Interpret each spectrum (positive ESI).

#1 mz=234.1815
72.0812 100 C4H10N+
84.0811 15 C5H10N+
84.9599 58
102.9705 18
120.9811 13
146.0815 84 C6H12NO3+ (loss of C4H12N2)
163.1081 12 C6H15N2O3+ (loss of C4H9N)
216.9512 45
217.1552 51 C10H21N2O3+ (loss of NH3)
234.1817 69 C10H24N3O3+ (precursor)
Annotation?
C10H24N3O3+; most likely C10H23N3O3 as [M+H]+. No structure assigned. Class: Carboximidic acids and derivatives. Eluted at 54 s.
Structure candidates for C10H23N3O3 [M+H]+, most likely first: NCCCCNCCCNC(=O)C(O)CO (in silico): 0.10; NCCCNCCCCNC(=O)C(O)CO (in silico): 0.07; not listed: 0.83

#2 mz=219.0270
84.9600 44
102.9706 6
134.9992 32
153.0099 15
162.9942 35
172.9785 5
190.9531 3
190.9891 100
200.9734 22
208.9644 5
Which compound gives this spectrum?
Not annotated. Eluted at 57 s.

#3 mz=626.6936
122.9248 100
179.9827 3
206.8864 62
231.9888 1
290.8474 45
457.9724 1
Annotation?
Unknown. Eluted at 62 s.

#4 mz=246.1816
70.0656 19 C4H8N+
72.0812 39 C4H10N+
84.0811 90 C5H10N+
100.0759 70 C5H10NO+
117.1025 28 C5H13N2O+
129.1025 37 C6H13N2O+
130.0866 36 C6H12NO2+
147.1132 44 C6H15N2O2+ (loss of C5H9NO)
175.1194 9
246.1820 100 C11H24N3O3+ (precursor)
Annotation?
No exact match. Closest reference: Lys-C4:0, CCCC(=O)NC(CCCCN)C(=O)O ([M+H]+ 217.1547), shifted by +29.0265 (+CH3N). Formula C11H23N3O3, [M+H]+. The formula is firmer than the structure. Eluted at 63 s.

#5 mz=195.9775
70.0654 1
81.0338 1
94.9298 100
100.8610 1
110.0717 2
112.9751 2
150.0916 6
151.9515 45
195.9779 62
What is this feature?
No annotation. Eluted at 66 s.

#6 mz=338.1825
70.0656 71 C4H8N+
84.0810 17
112.0871 17 C5H10N3+
116.0708 13 C5H10NO2+
136.0760 49 C8H10NO+
158.0928 14 C6H12N3O2+
175.1194 45 C6H15N4O2+
206.0912 7
321.1560 14 C15H21N4O4+ (loss of NH3)
338.1821 100 C15H24N5O4+ (precursor)
Identity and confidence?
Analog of 2-(2-amino-3-phenylpropanamido)-5-carbamimidamidopentanoic acid (N=C(N)NCCCC(NC(=O)C(N)Cc1ccccc1)C(=O)O); mass difference +15.9949, +O. That gives C15H23N5O4 ([M+H]+). Likely change: an extra oxygen (hydroxylated or oxidized form). The scaffold is a hypothesis. Eluted at 72 s.

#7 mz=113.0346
70.0291 35 C3H4NO+ (loss of HNCO)
85.0286 1
95.0136 1
95.0241 4 C4H3N2O+ (loss of H2O)
95.0492 1
96.0081 28 C4H2NO2+ (loss of NH3)
113.0346 100 C4H5N2O2+ (precursor)
Identity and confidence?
The ion is C4H5N2O2+. Class: Diazines. Eluted at 76 s.

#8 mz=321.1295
84.0810 100 C5H10N+
129.0186 2
129.1024 16 C6H13N2O+
130.0864 37 C6H12NO2+
147.1129 42 C6H15N2O2+
156.0659 2
249.0871 24 C12H13N2O4+ (loss of H8O4)
267.0992 2
303.1162 2
321.1300 30 C12H21N2O8+ (precursor)
Best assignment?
C12H21N2O8+; most likely C12H20N2O8 as [M+H]+. No structure assigned. Class: Carboxylic acids and derivatives. Eluted at 89 s.
Structure candidates for C12H20N2O8 [M+H]+, most likely first: NCCCCC(NC(=O)C(O)(CC(=O)O)CC(=O)O)C(=O)O (in silico): 0.07; NCCCCC(NC(=O)CC(O)(CC(=O)O)C(=O)O)C(=O)O (in silico): 0.05; NC(CCCCNC(=O)C(O)(CC(=O)O)CC(=O)O)C(=O)O: 0.05; not listed: 0.83

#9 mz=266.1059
86.0603 37 C4H8NO+
87.0443 94 C4H7O2+
91.0214 41 C3H7OS+
98.0602 42 C5H8NO+
104.0708 58 C4H10NO2+
127.0214 42 C6H7OS+
163.0427 67 C6H11O3S+
182.0816 40 C9H12NO3+ (loss of CH8O2S)
230.0850 46 C10H16NO3S+ (loss of 2 H2O)
266.1059 100 C10H20NO5S+ (precursor)
What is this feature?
C10H20NO5S+; most likely C10H19NO5S as [M+H]+. No structure assigned. Eluted at 103 s.

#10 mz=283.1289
84.0811 100 C5H10N+
110.0715 3
130.0865 24 C6H12NO2+
136.0760 5 C8H10NO+
170.0929 3
202.0866 6 C12H12NO2+ (loss of CH7NO3)
220.0975 17 C12H14NO3+ (loss of CH5NO2)
237.1238 4
265.1188 3
283.1284 3 C13H19N2O5+ (precursor)
Best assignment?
C13H19N2O5+; most likely C13H18N2O5 as [M+H]+. No structure assigned. Eluted at 105 s.

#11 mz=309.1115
84.0447 47 C4H6NO+
97.0287 19 C5H5O2+
114.0552 16 C5H8NO2+
130.0502 100 C5H8NO3+
145.0321 16 C6H9O2S+
163.0427 20 C6H11O3S+
180.0660 37 C9H10NO3+
184.0609 21 C8H10NO4+
226.0716 32 C10H12NO5+ (loss of CH9NOS)
309.1119 16 C11H21N2O6S+ (precursor)
Which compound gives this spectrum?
Tentative composition C11H21N2O6S+. Eluted at 106 s.
Structure candidates for C11H20N2O6S [M+H]+, most likely first: CSCC(O)C(O)C(=O)CNC(CCC(N)=O)C(=O)O (in silico): 0.12; not listed: 0.88

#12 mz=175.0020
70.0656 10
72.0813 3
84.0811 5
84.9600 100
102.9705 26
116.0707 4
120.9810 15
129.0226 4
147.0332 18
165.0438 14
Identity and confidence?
Not annotated. Eluted at 111 s.

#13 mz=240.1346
83.0606 2
95.0606 100 C5H7N2+
101.0599 3
111.0442 2
112.0872 24 C5H10N3+
129.1025 2
136.0760 6 C8H10NO+
137.0795 12
222.1249 17 C11H16N3O2+ (loss of H2O)
240.1358 37 C11H18N3O3+ (precursor)
Which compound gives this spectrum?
C11H18N3O3+; most likely C11H17N3O3 as [M+H]+. No structure assigned. Class: Fatty Acyls. Eluted at 127 s.

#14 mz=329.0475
74.0063 18 C2H4NS+
88.0396 9 C3H6NO2+
120.0116 20 C3H6NO2S+
120.9957 20 C3H5O3S+
122.0272 8 C3H8NO2S+
177.9993 8
208.0279 100 C6H10NO5S+
210.0435 24 C6H12NO5S+
241.0319 9 C6H13N2O4S2+ (loss of C3H4O3)
329.0478 14 C9H17N2O7S2+ (precursor)
What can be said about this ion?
C9H17N2O7S2+; most likely C9H16N2O7S2 as [M+H]+. No structure assigned. Class: Carboxylic acids and derivatives. Eluted at 133 s.
Structure candidates for C9H16N2O7S2 [M+H]+, most likely first: NC(CSSCC(NC(=O)C(O)CO)C(=O)O)C(=O)O: 0.19; NC(CSSCC(N)C(=O)OCC(O)C(=O)O)C(=O)O (in silico): 0.05; not listed: 0.76

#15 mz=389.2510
70.0656 15 C4H8N+
72.0812 21 C4H10N+
84.0810 10 C5H10N+
101.0712 10 C4H9N2O+
129.1024 23 C6H13N2O+
130.0865 16 C6H12NO2+
172.1084 32 C7H14N3O2+
173.1289 51 C8H17N2O2+
345.2253 9 C14H29N6O4+ (loss of C2H4O)
389.2515 100 C16H33N6O5+ (precursor)
Best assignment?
C16H33N6O5+; most likely C16H32N6O5 as [M+H]+. No structure assigned. Class: Polypeptides. Eluted at 142 s.
Structure candidates for C16H32N6O5 [M+H]+, most likely first: COC(=O)C(CCCN=C(N)N)NC(=O)C(NC(=O)C(N)C(C)O)C(C)C (in silico): 0.14; not listed: 0.86

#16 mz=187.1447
70.0655 8 C4H8N+
72.0811 8 C4H10N+
84.0447 9 C4H6NO+
84.0810 44 C5H10N+
86.0967 100 C5H12N+
98.9844 7
129.1024 18 C6H13N2O+ (loss of C3H6O)
130.0865 32 C6H12NO2+ (loss of C3H7N)
142.0866 7 C7H12NO2+ (loss of C2H7N)
147.1131 26 C6H15N2O2+ (loss of C3H4)
Identity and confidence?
The ion is C9H19N2O2+. Class: Carboxylic acids and derivatives. Eluted at 144 s.

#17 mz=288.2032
70.0655 20 C4H8N+
72.0812 55 C4H10N+
112.0871 5 C5H10N3+
115.0867 4 C5H11N2O+
130.0865 24 C6H12NO2+
142.0978 18 C6H12N3O+
172.1084 43 C7H14N3O2+
189.1352 4 C7H17N4O2+ (loss of C5H9NO)
271.1766 7 C12H23N4O3+ (loss of NH3)
288.2031 100 C12H26N5O3+ (precursor)
What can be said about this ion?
C12H26N5O3+; most likely C12H25N5O3 as [M+H]+. No structure assigned. Class: Carboxylic acids and derivatives. Eluted at 148 s.

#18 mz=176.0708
70.0655 10
71.0496 8 C4H7O+
84.0446 9 C4H6NO+ (loss of C6H4O)
88.0759 6
130.0324 8
130.0654 33 C9H8N+ (loss of CH2O2)
130.0862 8
158.0604 36 C10H8NO+ (loss of H2O)
160.0761 8
176.0709 100 C10H10NO2+ (precursor)
What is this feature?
The ion is C10H10NO2+. Eluted at 155 s.

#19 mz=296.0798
75.0267 38 C3H7S+
88.0396 47 C3H6NO2+
91.0214 40 C3H7OS+
97.0287 31 C5H5O2+
116.0345 46 C4H6NO3+
127.0215 74 C6H7OS+
134.0451 50 C4H8NO4+
145.0321 51 C6H9O2S+
163.0427 100 C6H11O3S+
212.0559 74 C9H10NO5+ (loss of CH8O2S)
What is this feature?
C10H18NO7S+ fits the precursor and fragments; [M+H]+ of C10H17NO7S. Structure not assigned. Eluted at 159 s.

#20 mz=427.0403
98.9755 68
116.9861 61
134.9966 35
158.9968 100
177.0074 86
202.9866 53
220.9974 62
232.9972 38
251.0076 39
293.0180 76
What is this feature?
Not annotated. Eluted at 163 s.

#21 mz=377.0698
84.0811 1
86.0967 1
129.1025 1
169.0112 1
185.0424 3 C6H10NaO5+
203.0533 2 C6H12NaO6+
215.0167 31 C6H8NaO7+
317.0490 2 C10H14NaO10+ (loss of C2H4O2)
359.0596 15 C12H16NaO11+ (loss of H2O)
377.0702 100 C12H18NaO12+ (precursor)
Identity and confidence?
C12H18NaO12+; most likely C12H18O12 as [M+Na]+. No structure assigned. Eluted at 165 s.
Structure candidates for C12H18O12 [M+Na]+, most likely first: O=CC(O)C(O)C(O)C(O)COC(=O)CC(O)(CC(=O)O)C(=O)O: 0.17; O=C(O)CC(O)(CC(=O)OCC1OC(O)C(O)C(O)C1O)C(=O)O (in silico): 0.05; O=C(O)CC(O)(CC(=O)O)C(=O)OCC1OC(O)C(O)C(O)C1O (in silico): 0.03; not listed: 0.75

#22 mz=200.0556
74.0240 11 C2H4NO2+
74.0604 20
80.0498 8 C5H6N+
84.0446 6 C4H6NO+
102.0551 73 C4H8NO2+ (loss of C4H2O3)
108.0445 12 C6H6NO+ (loss of C2H4O4)
136.0395 14 C7H6NO2+ (loss of CH2O2 + H2O)
164.0345 7 C8H6NO3+ (loss of 2 H2O)
182.0451 100 C8H8NO4+ (loss of H2O)
200.0555 14 C8H10NO5+ (precursor)
Annotation?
C8H10NO5+; most likely C8H9NO5 as [M+H]+. No structure assigned. Eluted at 167 s.
Structure candidates for C8H9NO5 [M+H]+, most likely first: 3-hydroxy-4,5-bis(hydroxymethyl)pyridine-2-carboxylic acid, O=C(O)c1ncc(CO)c(CO)c1O: 0.14; not listed: 0.86

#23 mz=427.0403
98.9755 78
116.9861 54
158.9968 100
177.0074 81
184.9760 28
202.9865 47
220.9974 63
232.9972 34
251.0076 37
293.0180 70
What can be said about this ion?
No annotation. Eluted at 172 s.

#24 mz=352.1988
70.0656 18 C4H8N+
91.0543 9 C7H7+
112.0872 6 C5H10N3+
119.0494 11 C8H7O+
130.0865 22 C6H12NO2+
136.0760 100 C8H10NO+
172.1084 31 C7H14N3O2+
206.0929 18 C10H12N3O2+
335.1718 8 C16H23N4O4+ (loss of NH3)
352.1987 91 C16H26N5O4+ (precursor)
Which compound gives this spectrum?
C16H26N5O4+; most likely C16H25N5O4 as [M+H]+. No structure assigned. Class: Carboxylic acids and derivatives. Eluted at 187 s.
Structure candidates for C16H25N5O4 [M+H]+, most likely first: COC(=O)C(CCCN=C(N)N)NC(=O)C(N)Cc1ccc(O)cc1: 0.13; not listed: 0.87

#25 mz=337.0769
81.0338 11 C5H5O+
85.0287 30 C4H5O2+
97.0286 100 C5H5O2+
99.0442 17 C5H7O2+
109.0287 20 C6H5O2+
127.0392 63 C6H7O3+
129.0184 60 C5H5O4+
139.0028 17
147.0291 13 C5H7O5+
157.0136 19 C6H5O5+
Identity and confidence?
The ion is C12H17O11+. Eluted at 196 s.

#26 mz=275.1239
82.0654 12 C5H8N+
84.0446 6 C4H6NO+
84.0810 100 C5H10N+
96.0445 3
132.0810 6 C9H10N+
149.1076 8 C9H13N2+
150.0917 3
167.1182 47 C9H15N2O+
213.1238 15 C10H17N2O3+ (loss of CH2O3)
243.0461 5
Identity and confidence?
C11H19N2O6+; most likely C11H18N2O6 as [M+H]+. No structure assigned. Class: Carboxylic acids and derivatives. Eluted at 198 s.

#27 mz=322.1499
85.0288 16 C4H5O2+
87.0443 16 C4H7O2+
97.0286 9 C5H5O2+
115.0392 89 C5H7O3+
126.0663 14
132.0809 6 C9H10N+
142.0654 37 C10H8N+
143.0734 7
144.0811 19 C10H10N+
160.0760 100 C10H10NO+
Best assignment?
Tentative composition C13H24NO8+. Eluted at 205 s.

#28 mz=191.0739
81.0338 16 C5H5O+
86.9901 78 C3H3OS+
87.0807 31 C5H11O+
98.9843 61
99.0442 9 C5H7O2+ (loss of C3H8OS)
105.0007 64 C3H5O2S+ (loss of C5H10O)
109.0286 23 C6H5O2+ (loss of C2H10OS)
110.0364 100 C6H6O2+•
119.0527 14 C5H11OS+ (loss of C3H4O2)
191.0703 14
Which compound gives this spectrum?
The ion is C8H15O3S+. Another ion of the same compound would help confirm this. Eluted at 227 s.

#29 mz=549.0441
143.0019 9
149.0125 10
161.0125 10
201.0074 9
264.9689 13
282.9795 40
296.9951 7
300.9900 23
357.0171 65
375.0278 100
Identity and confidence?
Not annotated. Eluted at 230 s.

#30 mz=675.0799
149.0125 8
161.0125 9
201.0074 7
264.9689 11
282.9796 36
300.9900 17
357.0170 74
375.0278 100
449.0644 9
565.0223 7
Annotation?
Not annotated. Eluted at 231 s.

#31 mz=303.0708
95.0129 13 C5H3O2+
99.0443 11 C5H7O2+
127.0392 100 C6H7O3+
151.0393 7 C8H7O3+
155.0341 9 C7H7O4+
169.0499 7 C8H9O4+
239.0556 7 C11H11O6+ (loss of CH2O2 + H2O)
257.0658 8 C11H13O7+ (loss of CH2O2)
285.0604 16 C12H13O8+ (loss of H2O)
303.0713 29 C12H15O9+ (precursor)
Best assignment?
Level 4: C12H15O9+. Eluted at 237 s.

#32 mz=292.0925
83.0606 9 C4H7N2+
95.0606 5 C5H7N2+
132.0116 4
136.0396 5 C7H6NO2+
173.0714 9 C10H9N2O+
200.0823 5 C11H10N3O+ (loss of C2H4O4)
228.0773 100 C12H10N3O2+ (loss of CH2O2 + H2O)
246.0878 41 C12H12N3O3+ (loss of CH2O2)
274.0825 45 C13H12N3O4+ (loss of H2O)
292.0928 11 C13H14N3O5+ (precursor)
Which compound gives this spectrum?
C13H14N3O5+; most likely C13H13N3O5 as [M+H]+. No structure assigned. Class: Carboxylic acids and derivatives. Eluted at 242 s.

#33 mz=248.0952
73.0111 3
76.0398 4 C2H6NO2+
86.9902 17 C3H3OS+
87.0808 3
88.0218 6 C3H6NS+
116.0167 100 C4H6NOS+
130.0502 3
144.0117 41 C5H6NO2S+
162.0223 69 C5H8NO3S+ (loss of C5H10O)
230.1392 4
Identity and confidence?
The ion is C10H18NO4S+. Another ion of the same compound would help confirm this. Eluted at 295 s.

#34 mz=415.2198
70.0656 58 C4H8N+
72.0812 100 C4H10N+
84.0447 10 C4H6NO+
102.0551 4 C4H8NO2+
169.1340 8 C9H17N2O+
181.0975 28 C9H13N2O2+
189.1237 34 C8H17N2O3+
199.1081 5 C9H15N2O3+
209.0925 20 C10H13N2O3+
280.1655 12 C14H22N3O3+
What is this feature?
C18H31N4O7+; most likely C18H30N4O7 as [M+H]+. No structure assigned. Class: Polypeptides. Eluted at 300 s.
Structure candidates for C18H30N4O7 [M+H]+, most likely first: CC(NC(=O)C(NC(=O)C1CCCN1C(=O)C(N)CCC(=O)O)C(C)C)C(=O)O (in silico): 0.15; not listed: 0.85

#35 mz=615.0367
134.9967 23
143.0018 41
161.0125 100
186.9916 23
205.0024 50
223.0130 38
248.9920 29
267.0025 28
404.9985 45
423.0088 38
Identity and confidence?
Unknown. Eluted at 307 s.

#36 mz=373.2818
70.0655 33 C4H8N+
72.0811 48 C4H10N+
84.0810 64 C5H10N+
86.0966 100 C5H12N+
129.1024 28 C6H13N2O+
144.1021 82 C7H14NO2+
161.1288 92 C7H17N2O2+
185.1652 32 C10H21N2O+
225.1714 16 C11H21N4O+
373.2841 31 C18H37N4O4+ (precursor)
Best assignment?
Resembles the [M+H]+ spectrum of leucylvalyllysine (CC(C)CC(N)C(=O)NC(C(=O)NC(CCCCN)C(=O)O)C(C)C, m/z 359.2653); the precursor differs by +CH2. Formula C18H36N4O4, [M+H]+. The scaffold is a hypothesis. Eluted at 359 s.

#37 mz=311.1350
70.0656 46 C4H8N+
116.0709 8 C5H10NO2+
130.0977 64 C5H12N3O+
136.0393 7 C7H6NO2+
158.0926 8 C6H12N3O2+
206.0816 81 C11H12NO3+
220.0971 8 C12H14NO3+ (loss of CH5N3O2)
252.0869 14 C12H14NO5+ (loss of CH5N3)
276.0976 20 C13H14N3O4+ (loss of H2O + NH3)
311.1344 100 C13H19N4O5+ (precursor)
What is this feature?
C13H19N4O5+; most likely C13H18N4O5 as [M+H]+. No structure assigned. Class: Carboxylic acids and derivatives. Eluted at 389 s.

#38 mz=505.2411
83.0607 8 C4H7N2+
93.0448 5 C5H5N2+
110.0715 100 C5H8N3+
166.0980 20 C8H12N3O+
193.1089 5 C9H13N4O+
195.0882 11 C8H11N4O2+
221.1039 9 C10H13N4O2+
239.1143 27 C10H15N4O3+
487.2305 15 C23H31N6O6+ (loss of H2O)
505.2417 13 C23H33N6O7+ (precursor)
Identity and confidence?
C23H33N6O7+; most likely C23H32N6O7 as [M+H]+. No structure assigned. Class: Polypeptides. Eluted at 394 s.
Structure candidates for C23H32N6O7 [M+H]+, most likely first: CC(O)C(NC(=O)C(N)Cc1cnc[nH]1)C(=O)NC(C(=O)NC(Cc1ccccc1)C(=O)O)C(C)O (in silico): 0.18; not listed: 0.82

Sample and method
Sample origin: Solanum lycopersicum
MS platform: Q Exactive
Extract: methanol-water (1:1)
Method: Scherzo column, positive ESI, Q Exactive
Material: Locular Tissue
Project: Tomato Endophyte Positive Mode
